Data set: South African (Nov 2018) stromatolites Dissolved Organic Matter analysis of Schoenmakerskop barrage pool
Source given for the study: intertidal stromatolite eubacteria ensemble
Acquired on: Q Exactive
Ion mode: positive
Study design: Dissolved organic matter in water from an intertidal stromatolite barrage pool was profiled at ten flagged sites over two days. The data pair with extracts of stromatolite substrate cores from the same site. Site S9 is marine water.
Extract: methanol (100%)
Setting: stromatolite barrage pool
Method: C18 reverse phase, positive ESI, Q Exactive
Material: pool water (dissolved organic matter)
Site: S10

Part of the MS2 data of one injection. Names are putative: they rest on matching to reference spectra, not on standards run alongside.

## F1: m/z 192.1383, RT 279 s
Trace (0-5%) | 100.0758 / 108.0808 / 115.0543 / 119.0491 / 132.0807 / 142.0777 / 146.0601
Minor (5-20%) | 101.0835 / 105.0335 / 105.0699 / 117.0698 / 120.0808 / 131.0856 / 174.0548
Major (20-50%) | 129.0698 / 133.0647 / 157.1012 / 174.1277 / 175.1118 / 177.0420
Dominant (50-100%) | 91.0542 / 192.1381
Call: C12H18NO+; most likely C12H17NO as [M+H]+. No structure assigned.
Annotated peaks: 192.1381 = C12H18NO+ (precursor); 175.1118 = C12H15O+ (loss of NH3); 174.1277 = C12H16N+ (loss of H2O); 157.1012 = C12H13+ (loss of H2O + NH3); 133.0647 = C9H9O+ (loss of C3H9N); 132.0807 = C9H10N+ (loss of C3H8O); 131.0856 = C10H11+ (loss of C2H7NO); 129.0698 = C10H9+ (loss of C2H9NO); 120.0808 = C8H10N+ (loss of C4H8O); 119.0491 = C8H7O+ (loss of C4H11N); 117.0698 = C9H9+ (loss of C3H9NO); 115.0543 = C9H7+ (loss of C3H11NO); 108.0808 = C7H10N+ (loss of C5H8O); 105.0699 = C8H9+ (loss of C4H9NO); 105.0335 = C7H5O+ (loss of C5H13N); 100.0758 = C5H10NO+ (loss of C7H8); 91.0542 = C7H7+

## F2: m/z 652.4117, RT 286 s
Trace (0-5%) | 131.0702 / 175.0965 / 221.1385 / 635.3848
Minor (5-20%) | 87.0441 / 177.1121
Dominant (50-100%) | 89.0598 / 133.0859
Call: [M+NH4]+ of C28H58O15. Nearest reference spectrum HO-PEG14-OH, OCCOCCOCCOCCOCCOCCOCCOCCOCCOCCOCCOCCOCCOCCO; the fit is partial, so an isomer is as likely.
Annotated peaks: 635.3848 = C28H59O15+ (loss of NH3); 221.1385 = C10H21O5+; 177.1121 = C8H17O4+; 175.0965 = C8H15O4+; 131.0702 = C6H11O3+; 89.0598 = C4H9O2+; 87.0441 = C4H7O2+

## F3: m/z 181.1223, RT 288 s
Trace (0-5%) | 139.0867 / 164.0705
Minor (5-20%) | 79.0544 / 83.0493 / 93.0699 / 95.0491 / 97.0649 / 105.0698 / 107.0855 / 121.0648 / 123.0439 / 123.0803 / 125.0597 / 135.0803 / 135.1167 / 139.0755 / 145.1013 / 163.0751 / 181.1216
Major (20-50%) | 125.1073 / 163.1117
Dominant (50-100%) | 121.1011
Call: The ion is C11H17O2+.
Annotated peaks: 181.1216 = C11H17O2+ (precursor); 163.1117 = C11H15O+ (loss of H2O); 145.1013 = C11H13+ (loss of 2 H2O); 139.0755 = C8H11O2+ (loss of C3H6); 135.1167 = C10H15+ (loss of CH2O2); 135.0803 = C9H11O+ (loss of C2H6O); 125.0597 = C7H9O2+ (loss of C4H8); 123.0803 = C8H11O+ (loss of C3H6O); 123.0439 = C7H7O2+ (loss of C4H10); 121.0648 = C8H9O+ (loss of C3H8O); 107.0855 = C8H11+ (loss of C3H6O2); 105.0698 = C8H9+ (loss of C3H8O2); 97.0649 = C6H9O+ (loss of C5H8O); 95.0491 = C6H7O+ (loss of C5H10O); 93.0699 = C7H9+ (loss of C4H8O2); 83.0493 = C5H7O+ (loss of C6H10O); 79.0544 = C6H7+

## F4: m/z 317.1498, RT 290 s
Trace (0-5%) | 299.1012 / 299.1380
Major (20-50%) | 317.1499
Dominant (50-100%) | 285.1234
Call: The ion is C17H21N2O4+.
Annotated peaks: 317.1499 = C17H21N2O4+ (precursor); 299.1380 = C17H19N2O3+ (loss of H2O); 285.1234 = C16H17N2O3+ (loss of CH4O)

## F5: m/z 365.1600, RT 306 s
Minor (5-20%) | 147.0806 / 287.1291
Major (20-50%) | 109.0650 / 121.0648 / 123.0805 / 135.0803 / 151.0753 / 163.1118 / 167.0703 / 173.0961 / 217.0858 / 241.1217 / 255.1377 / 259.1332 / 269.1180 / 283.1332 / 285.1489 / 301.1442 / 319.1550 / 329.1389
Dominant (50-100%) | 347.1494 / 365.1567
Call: Not annotated.

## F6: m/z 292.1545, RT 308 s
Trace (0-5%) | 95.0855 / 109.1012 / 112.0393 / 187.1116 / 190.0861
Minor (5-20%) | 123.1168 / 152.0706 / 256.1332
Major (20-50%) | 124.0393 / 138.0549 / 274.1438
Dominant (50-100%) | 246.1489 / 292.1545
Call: C16H22NO4+; most likely C16H21NO4 as [M+H]+. No structure assigned.
Annotated peaks: 292.1545 = C16H22NO4+ (precursor); 274.1438 = C16H20NO3+ (loss of H2O); 256.1332 = C16H18NO2+ (loss of 2 H2O); 246.1489 = C15H20NO2+ (loss of CH2O2); 152.0706 = C8H10NO2+; 138.0549 = C7H8NO2+; 124.0393 = C6H6NO2+; 123.1168 = C9H15+

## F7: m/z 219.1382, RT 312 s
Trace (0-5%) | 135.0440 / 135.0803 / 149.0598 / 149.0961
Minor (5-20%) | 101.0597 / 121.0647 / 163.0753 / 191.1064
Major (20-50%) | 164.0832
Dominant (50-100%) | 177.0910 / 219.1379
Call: The ion is C14H19O2+.
Annotated peaks: 219.1379 = C14H19O2+ (precursor); 191.1064 = C12H15O2+ (loss of C2H4); 177.0910 = C11H13O2+ (loss of C3H6); 164.0832 = C10H12O2+•; 163.0753 = C10H11O2+ (loss of C4H8); 149.0961 = C10H13O+ (loss of C4H6O); 121.0647 = C8H9O+ (loss of C6H10O); 101.0597 = C5H9O2+

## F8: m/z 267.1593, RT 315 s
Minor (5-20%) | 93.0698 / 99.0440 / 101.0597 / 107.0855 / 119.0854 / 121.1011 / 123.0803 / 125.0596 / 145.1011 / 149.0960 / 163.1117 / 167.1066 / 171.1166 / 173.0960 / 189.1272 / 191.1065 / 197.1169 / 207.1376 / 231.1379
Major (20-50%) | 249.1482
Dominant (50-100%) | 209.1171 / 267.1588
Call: The ion is C15H23O4+.
Annotated peaks: 267.1588 = C15H23O4+ (precursor); 249.1482 = C15H21O3+ (loss of H2O); 231.1379 = C15H19O2+ (loss of 2 H2O); 209.1171 = C12H17O3+ (loss of C3H6O); 207.1376 = C13H19O2+ (loss of C2H4O2); 197.1169 = C11H17O3+ (loss of C4H6O); 191.1065 = C12H15O2+ (loss of C3H8O2); 189.1272 = C13H17O+ (loss of C2H6O3); 173.0960 = C12H13O+ (loss of C3H10O3); 171.1166 = C13H15+ (loss of C2H8O4); 167.1066 = C10H15O2+; 163.1117 = C11H15O+; 149.0960 = C10H13O+; 145.1011 = C11H13+; 125.0596 = C7H9O2+; 123.0803 = C8H11O+; 119.0854 = C9H11+; 107.0855 = C8H11+; 101.0597 = C5H9O2+; 99.0440 = C5H7O2+; 93.0698 = C7H9+

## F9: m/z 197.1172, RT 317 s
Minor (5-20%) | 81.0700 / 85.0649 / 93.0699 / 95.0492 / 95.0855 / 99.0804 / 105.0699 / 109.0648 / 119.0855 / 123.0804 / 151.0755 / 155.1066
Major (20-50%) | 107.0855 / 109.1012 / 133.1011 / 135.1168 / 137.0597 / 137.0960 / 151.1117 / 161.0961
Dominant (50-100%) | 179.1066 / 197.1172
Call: C11H17O3+; most likely C11H16O3 as [M+H]+. No structure assigned.
Annotated peaks: 197.1172 = C11H17O3+ (precursor); 179.1066 = C11H15O2+ (loss of H2O); 161.0961 = C11H13O+ (loss of 2 H2O); 155.1066 = C9H15O2+ (loss of C2H2O); 151.1117 = C10H15O+ (loss of CH2O2); 151.0755 = C9H11O2+ (loss of C2H6O); 137.0960 = C9H13O+ (loss of C2H4O2); 137.0597 = C8H9O2+ (loss of C3H8O); 135.1168 = C10H15+ (loss of CH2O3); 123.0804 = C8H11O+ (loss of C3H6O2); 119.0855 = C9H11+ (loss of C2H6O3); 109.1012 = C8H13+ (loss of C3H4O3); 109.0648 = C7H9O+ (loss of C4H8O2); 107.0855 = C8H11+ (loss of C3H6O3); 105.0699 = C8H9+ (loss of C3H8O3); 99.0804 = C6H11O+ (loss of C5H6O2); 95.0855 = C7H11+; 95.0492 = C6H7O+; 93.0699 = C7H9+; 85.0649 = C5H9O+; 81.0700 = C6H9+
Ranked candidates for C11H16O3 [M+H]+: Loliolide, CC1(C)CC(O)CC2(C)OC(=O)C=C12 (0.29); other (0.71)

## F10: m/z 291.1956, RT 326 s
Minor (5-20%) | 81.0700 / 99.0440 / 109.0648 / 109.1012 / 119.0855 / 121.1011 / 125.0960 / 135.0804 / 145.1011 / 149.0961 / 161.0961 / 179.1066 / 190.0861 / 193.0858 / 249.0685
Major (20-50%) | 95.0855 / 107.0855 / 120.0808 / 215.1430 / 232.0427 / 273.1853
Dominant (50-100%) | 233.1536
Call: Formula only (level 4): ion C18H27O3+; adduct uncertain.
Annotated peaks: 273.1853 = C18H25O2+ (loss of H2O); 233.1536 = C15H21O2+ (loss of C3H6O); 215.1430 = C15H19O+ (loss of C3H8O2); 193.0858 = C11H13O3+ (loss of C7H14); 179.1066 = C11H15O2+; 161.0961 = C11H13O+; 149.0961 = C10H13O+; 145.1011 = C11H13+; 135.0804 = C9H11O+; 125.0960 = C8H13O+; 119.0855 = C9H11+; 109.1012 = C8H13+; 109.0648 = C7H9O+; 107.0855 = C8H11+; 99.0440 = C5H7O2+; 95.0855 = C7H11+; 81.0700 = C6H9+

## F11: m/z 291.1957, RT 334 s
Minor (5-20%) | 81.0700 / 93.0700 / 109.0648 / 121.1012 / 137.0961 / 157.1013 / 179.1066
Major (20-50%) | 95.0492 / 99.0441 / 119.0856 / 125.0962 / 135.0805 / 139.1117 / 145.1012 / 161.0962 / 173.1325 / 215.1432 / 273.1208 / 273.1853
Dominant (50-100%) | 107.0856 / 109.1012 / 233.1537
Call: Unassigned.

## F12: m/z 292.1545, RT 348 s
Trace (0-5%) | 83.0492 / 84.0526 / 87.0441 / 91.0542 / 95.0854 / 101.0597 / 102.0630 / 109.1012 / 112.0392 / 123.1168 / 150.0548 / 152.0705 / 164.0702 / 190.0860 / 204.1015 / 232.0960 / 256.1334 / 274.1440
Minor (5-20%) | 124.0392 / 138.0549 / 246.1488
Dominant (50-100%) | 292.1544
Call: C16H22NO4+; most likely C16H21NO4 as [M+H]+. No structure assigned.
Annotated peaks: 292.1544 = C16H22NO4+ (precursor); 274.1440 = C16H20NO3+ (loss of H2O); 256.1334 = C16H18NO2+ (loss of 2 H2O); 246.1488 = C15H20NO2+ (loss of CH2O2); 232.0960 = C13H14NO3+ (loss of C3H8O); 204.1015 = C12H14NO2+ (loss of C4H8O2); 190.0860 = C11H12NO2+; 164.0702 = C9H10NO2+; 152.0705 = C8H10NO2+; 150.0548 = C8H8NO2+; 138.0549 = C7H8NO2+; 124.0392 = C6H6NO2+; 123.1168 = C9H15+; 112.0392 = C5H6NO2+; 109.1012 = C8H13+; 101.0597 = C5H9O2+; 95.0854 = C7H11+; 91.0542 = C7H7+; 87.0441 = C4H7O2+; 83.0492 = C5H7O+

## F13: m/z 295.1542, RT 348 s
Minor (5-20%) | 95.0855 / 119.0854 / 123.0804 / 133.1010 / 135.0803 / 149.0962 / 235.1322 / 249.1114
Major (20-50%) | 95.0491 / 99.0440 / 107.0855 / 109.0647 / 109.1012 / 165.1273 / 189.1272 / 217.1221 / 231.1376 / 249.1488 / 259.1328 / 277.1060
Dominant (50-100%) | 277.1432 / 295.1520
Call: Unassigned.

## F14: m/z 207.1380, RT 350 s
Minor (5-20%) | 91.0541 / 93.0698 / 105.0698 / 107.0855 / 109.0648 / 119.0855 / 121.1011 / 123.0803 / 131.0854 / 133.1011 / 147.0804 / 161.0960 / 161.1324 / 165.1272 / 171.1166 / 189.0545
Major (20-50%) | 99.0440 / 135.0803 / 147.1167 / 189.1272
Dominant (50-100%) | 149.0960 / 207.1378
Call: The ion is C13H19O2+.
Annotated peaks: 207.1378 = C13H19O2+ (precursor); 189.1272 = C13H17O+ (loss of H2O); 171.1166 = C13H15+ (loss of 2 H2O); 165.1272 = C11H17O+ (loss of C2H2O); 161.1324 = C12H17+ (loss of CH2O2); 161.0960 = C11H13O+ (loss of C2H6O); 149.0960 = C10H13O+ (loss of C3H6O); 147.1167 = C11H15+ (loss of C2H4O2); 147.0804 = C10H11O+ (loss of C3H8O); 135.0803 = C9H11O+ (loss of C4H8O); 131.0854 = C10H11+ (loss of C3H8O2); 123.0803 = C8H11O+ (loss of C5H8O); 119.0855 = C9H11+ (loss of C4H8O2); 109.0648 = C7H9O+ (loss of C6H10O); 107.0855 = C8H11+; 105.0698 = C8H9+; 99.0440 = C5H7O2+; 93.0698 = C7H9+; 91.0541 = C7H7+

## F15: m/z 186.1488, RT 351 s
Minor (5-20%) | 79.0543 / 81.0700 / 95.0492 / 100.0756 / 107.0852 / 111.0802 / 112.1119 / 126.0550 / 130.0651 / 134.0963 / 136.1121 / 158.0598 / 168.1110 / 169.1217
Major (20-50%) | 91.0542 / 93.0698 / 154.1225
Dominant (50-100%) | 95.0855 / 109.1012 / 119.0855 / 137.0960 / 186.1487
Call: The ion is C10H20NO2+.
Annotated peaks: 186.1487 = C10H20NO2+ (precursor); 169.1217 = C10H17O2+ (loss of NH3); 154.1225 = C9H16NO+ (loss of CH4O); 137.0960 = C9H13O+ (loss of CH7NO); 136.1121 = C9H14N+ (loss of CH6O2); 134.0963 = C9H12N+ (loss of CH8O2); 119.0855 = C9H11+ (loss of CH9NO2); 112.1119 = C7H14N+ (loss of C3H6O2); 111.0802 = C7H11O+ (loss of C3H9NO); 109.1012 = C8H13+ (loss of C2H7NO2); 107.0852 = C8H11+ (loss of C2H9NO2); 100.0756 = C5H10NO+ (loss of C5H10O); 95.0855 = C7H11+ (loss of C3H9NO2); 95.0492 = C6H7O+ (loss of C4H13NO); 93.0698 = C7H9+ (loss of C3H11NO2); 91.0542 = C7H7+ (loss of C3H13NO2); 81.0700 = C6H9+; 79.0543 = C6H7+

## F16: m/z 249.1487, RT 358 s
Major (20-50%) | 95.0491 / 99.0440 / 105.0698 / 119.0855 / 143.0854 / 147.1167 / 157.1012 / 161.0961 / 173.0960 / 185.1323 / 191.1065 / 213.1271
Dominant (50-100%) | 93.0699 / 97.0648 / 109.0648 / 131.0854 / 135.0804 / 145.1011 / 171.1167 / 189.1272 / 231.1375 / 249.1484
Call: The ion is C15H21O3+.
Annotated peaks: 249.1484 = C15H21O3+ (precursor); 231.1375 = C15H19O2+ (loss of H2O); 213.1271 = C15H17O+ (loss of 2 H2O); 191.1065 = C12H15O2+ (loss of C3H6O); 189.1272 = C13H17O+ (loss of C2H4O2); 185.1323 = C14H17+ (loss of CH2O2 + H2O); 173.0960 = C12H13O+ (loss of C3H8O2); 171.1167 = C13H15+ (loss of C2H6O3); 161.0961 = C11H13O+ (loss of C4H8O2); 157.1012 = C12H13+ (loss of C3H8O3); 147.1167 = C11H15+; 145.1011 = C11H13+; 143.0854 = C11H11+; 135.0804 = C9H11O+; 131.0854 = C10H11+; 119.0855 = C9H11+; 109.0648 = C7H9O+; 105.0698 = C8H9+; 99.0440 = C5H7O2+; 97.0648 = C6H9O+; 95.0491 = C6H7O+; 93.0699 = C7H9+

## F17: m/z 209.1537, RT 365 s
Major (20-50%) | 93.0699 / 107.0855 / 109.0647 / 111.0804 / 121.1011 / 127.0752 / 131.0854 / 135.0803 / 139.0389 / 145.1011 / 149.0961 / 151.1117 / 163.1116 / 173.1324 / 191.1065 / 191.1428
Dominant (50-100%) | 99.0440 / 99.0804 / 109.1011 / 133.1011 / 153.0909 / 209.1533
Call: C13H21O2+; most likely C13H20O2 as [M+H]+. No structure assigned.
Annotated peaks: 209.1533 = C13H21O2+ (precursor); 191.1428 = C13H19O+ (loss of H2O); 173.1324 = C13H17+ (loss of 2 H2O); 163.1116 = C11H15O+ (loss of C2H6O); 153.0909 = C9H13O2+ (loss of C4H8); 151.1117 = C10H15O+ (loss of C3H6O); 149.0961 = C10H13O+ (loss of C3H8O); 145.1011 = C11H13+ (loss of C2H8O2); 135.0803 = C9H11O+ (loss of C4H10O); 131.0854 = C10H11+ (loss of C3H10O2); 127.0752 = C7H11O2+ (loss of C6H10); 111.0804 = C7H11O+ (loss of C6H10O); 109.1011 = C8H13+; 109.0647 = C7H9O+; 107.0855 = C8H11+; 99.0804 = C6H11O+; 99.0440 = C5H7O2+; 93.0699 = C7H9+

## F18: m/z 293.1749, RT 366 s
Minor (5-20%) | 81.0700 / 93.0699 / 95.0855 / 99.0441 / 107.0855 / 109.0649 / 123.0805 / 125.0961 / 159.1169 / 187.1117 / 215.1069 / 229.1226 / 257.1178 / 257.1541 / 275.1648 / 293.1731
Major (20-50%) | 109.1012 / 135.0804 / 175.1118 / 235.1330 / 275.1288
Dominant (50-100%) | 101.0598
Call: The ion is C17H25O4+.
Annotated peaks: 293.1731 = C17H25O4+ (precursor); 275.1648 = C17H23O3+ (loss of H2O); 257.1541 = C17H21O2+ (loss of 2 H2O); 235.1330 = C14H19O3+ (loss of C3H6O); 229.1226 = C15H17O2+ (loss of C2H8O2); 215.1069 = C14H15O2+ (loss of C3H10O2); 187.1117 = C13H15O+; 175.1118 = C12H15O+; 159.1169 = C12H15+; 135.0804 = C9H11O+; 125.0961 = C8H13O+; 123.0805 = C8H11O+; 109.1012 = C8H13+; 109.0649 = C7H9O+; 107.0855 = C8H11+; 101.0598 = C5H9O2+; 99.0441 = C5H7O2+; 95.0855 = C7H11+; 93.0699 = C7H9+; 81.0700 = C6H9+

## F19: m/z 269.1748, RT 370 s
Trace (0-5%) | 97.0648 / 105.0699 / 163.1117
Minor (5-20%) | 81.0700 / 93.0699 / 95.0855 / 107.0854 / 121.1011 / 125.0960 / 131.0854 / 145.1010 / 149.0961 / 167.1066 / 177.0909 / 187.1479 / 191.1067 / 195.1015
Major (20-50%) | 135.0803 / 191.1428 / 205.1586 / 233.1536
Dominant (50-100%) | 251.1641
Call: C15H25O4+; most likely C15H24O4 as [M+H]+. No structure assigned.
Annotated peaks: 251.1641 = C15H23O3+ (loss of H2O); 233.1536 = C15H21O2+ (loss of 2 H2O); 205.1586 = C14H21O+ (loss of CH2O2 + H2O); 195.1015 = C11H15O3+ (loss of C4H10O); 191.1428 = C13H19O+ (loss of C2H6O3); 191.1067 = C12H15O2+ (loss of C3H10O2); 187.1479 = C14H19+ (loss of CH6O4); 167.1066 = C10H15O2+; 163.1117 = C11H15O+; 149.0961 = C10H13O+; 145.1010 = C11H13+; 135.0803 = C9H11O+; 131.0854 = C10H11+; 125.0960 = C8H13O+; 107.0854 = C8H11+; 105.0699 = C8H9+; 97.0648 = C6H9O+; 95.0855 = C7H11+; 93.0699 = C7H9+; 81.0700 = C6H9+

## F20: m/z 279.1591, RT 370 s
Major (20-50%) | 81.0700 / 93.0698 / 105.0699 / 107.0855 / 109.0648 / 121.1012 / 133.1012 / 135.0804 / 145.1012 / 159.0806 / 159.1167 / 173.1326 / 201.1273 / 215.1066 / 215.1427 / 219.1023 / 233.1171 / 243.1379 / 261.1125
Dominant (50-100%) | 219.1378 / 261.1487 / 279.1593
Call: The ion is C16H23O4+.
Annotated peaks: 279.1593 = C16H23O4+ (precursor); 261.1487 = C16H21O3+ (loss of H2O); 243.1379 = C16H19O2+ (loss of 2 H2O); 233.1171 = C14H17O3+ (loss of C2H6O); 219.1378 = C14H19O2+ (loss of C2H4O2); 219.1023 = C13H15O3+ (loss of C3H8O); 215.1427 = C15H19O+ (loss of CH2O2 + H2O); 215.1066 = C14H15O2+ (loss of C2H8O2); 201.1273 = C14H17O+ (loss of C2H6O3); 173.1326 = C13H17+; 159.1167 = C12H15+; 159.0806 = C11H11O+; 145.1012 = C11H13+; 135.0804 = C9H11O+; 109.0648 = C7H9O+; 107.0855 = C8H11+; 105.0699 = C8H9+; 93.0698 = C7H9+; 81.0700 = C6H9+
